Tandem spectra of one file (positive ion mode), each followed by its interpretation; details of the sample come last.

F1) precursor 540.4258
minor (0-15%): 366.3368 [C23H44NO2+] 300.2894 102.0917 [C5H12NO+] 81.0705 [C6H9+] | major (15-100%): 540.4258 [precursor] 340.3209 [C21H42NO2+] 283.2632 [C18H35O2+] 123.1170 [C9H15+]
Call: The ion is C31H58NO6+. Confidence 0.99. Observed at 7.6 min.

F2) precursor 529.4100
minor (0-15%): 177.1636 [C13H21+] 167.1430 [C11H19O+] 137.1327 [C10H17+] 131.0704 [C6H11O3+] 125.0962 [C8H13O+] 111.0809 [C7H11O+] 107.0858 [C8H11+] | major (15-100%): 529.4095 [precursor] 511.3992 [C30H55O6+ (H2O lost)] 455.3729 [C27H51O5+ (C3H6O2 lost)] 437.3626 [C27H49O4+ (C3H8O3 lost)] 399.3465 [C24H47O4+] 363.3257 [C24H43O2+] 345.3151 335.3309 [C23H43O+] 317.3203 [C23H41+] 163.1481 [C12H19+] 153.1274 [C10H17O+] 149.1325 [C11H17+] 139.1116 [C9H15O+] 135.1169 [C10H15+] 123.1170 [C9H15+] 121.1012 [C9H13+] 111.1171 [C8H15+] 109.1016 [C8H13+] 97.1016 [C7H13+] 95.0860 [C7H11+] 85.1017 [C6H13+] 83.0861 [C6H11+] 81.0704 [C6H9+] 75.0448 [C3H7O2+] 71.0862 [C5H11+] 69.0705 [C5H9+] 67.0549 [C5H7+] 57.0707 [C4H9+] 57.0343 [C3H5O+]
Call: Tentative composition C30H57O7+. Confidence 0.77. Observed at 8.1 min.

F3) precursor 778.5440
minor (0-15%): 760.5527 514.4097 [C29H56NO6+] 507.4198 [C35H55O2+] 337.2737 [C21H37O3+] 333.2417 [C21H33O3+] 323.2574 [C20H35O3+] 259.2055 [C18H27O+] 247.2052 [C17H27O+] 245.1898 243.2099 [C18H27+] 236.1490 [C10H22NO5+] 229.1951 [C17H25+] 184.0733 [C9H12O4+•] 173.1324 [C13H17+] 161.1323 [C12H17+] 159.1166 [C12H15+] 149.1321 [C11H17+] 147.1167 [C11H15+] 145.1013 [C11H13+] 135.1170 [C10H15+] 133.1013 [C10H13+] 121.1014 [C9H13+] 119.0856 [C9H11+] 109.1014 [C8H13+] 107.0858 [C8H11+] | major (15-100%): 778.5377 719.4621 599.4658 [C38H63O5+] 595.4695 581.4564 [C38H61O4+] 573.4874 [C37H65O4+] 500.3939 [C28H54NO6+] 335.2577 [C21H35O3+] 321.2422 [C20H33O3+] 261.2212 [C18H29O+] 146.9817
Call: Formula only (level 4): ion C44H76NO10+; adduct uncertain. Observed at 8.2 min.

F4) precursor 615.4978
minor (0-15%): 541.4619 [C36H61O3+ (C3H6O2 lost)] 523.4510 [C36H59O2+ (C3H8O3 lost)] 339.2882 [C21H39O3+] 333.2430 [C21H33O3+] 259.2054 [C18H27O+] 243.2105 [C18H27+] 175.1484 [C13H19+] 173.1323 [C13H17+] 163.1481 [C12H19+] 161.1327 [C12H17+] 159.1168 [C12H15+] 149.1326 [C11H17+] 147.1166 [C11H15+] 145.1012 [C11H13+] 137.1323 [C10H17+] 135.1171 [C10H15+] 133.1015 [C10H13+] 131.0854 [C10H11+] 123.1171 [C9H15+] 121.1014 [C9H13+] 119.0857 [C9H11+] 109.1015 [C8H13+] 107.0860 [C8H11+] 105.0702 [C8H9+] 97.1017 [C7H13+] 93.0702 [C7H9+] 83.0860 [C6H11+] 69.0706 [C5H9+] 67.0549 [C5H7+] | major (15-100%): 615.4969 [precursor] 597.4851 337.2734 [C21H37O3+] 335.2575 [C21H35O3+] 261.2211 [C18H29O+] 95.0859 [C7H11+] 81.0705 [C6H9+]
Call: The ion is C39H67O5+. Confidence 0.99. Observed at 8.4 min.

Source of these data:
Organism: Cordyline fruticosa
Instrument: Orbitrap Fusion
Material: leaf
Setting: botanical garden, adult live plants
Data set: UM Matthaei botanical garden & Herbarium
Keywords: Plant peptides
